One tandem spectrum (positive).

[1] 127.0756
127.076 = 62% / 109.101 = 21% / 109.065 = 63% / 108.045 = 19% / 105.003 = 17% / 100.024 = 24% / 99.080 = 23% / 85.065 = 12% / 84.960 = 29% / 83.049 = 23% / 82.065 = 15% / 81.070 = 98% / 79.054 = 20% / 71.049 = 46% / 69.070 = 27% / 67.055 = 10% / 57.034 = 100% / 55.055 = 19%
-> Ion formula C7H11O2+; adduct and structure open. Retention 175 s.
Peaks:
- 55.055 C4H7+ (loss of C3H4O2)
- 57.034 C3H5O+ (loss of C4H6O)
- 67.055 C5H7+ (loss of C2H4O2)
- 69.070 C5H9+ (loss of C2H2O2)
- 71.049 C4H7O+ (loss of C3H4O)
- 79.054 C6H7+ (loss of CH4O2)
- 81.070 C6H9+ (loss of CH2O2)
- 83.049 C5H7O+ (loss of C2H4O)
- 85.065 C5H9O+ (loss of C2H2O)
- 99.080 C6H11O+ (loss of CO)
- 109.065 C7H9O+ (loss of H2O)
- 127.076 C7H11O2+ precursor

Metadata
Organism: Mus musculus
MS platform: Q Exactive
Study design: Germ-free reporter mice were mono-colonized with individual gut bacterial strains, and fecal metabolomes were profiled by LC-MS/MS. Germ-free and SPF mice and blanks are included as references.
This injection: treatment: mono-colonized with Prevotella copri; material: feces
Dataset: Mono-Colonized GF Reporter Mice
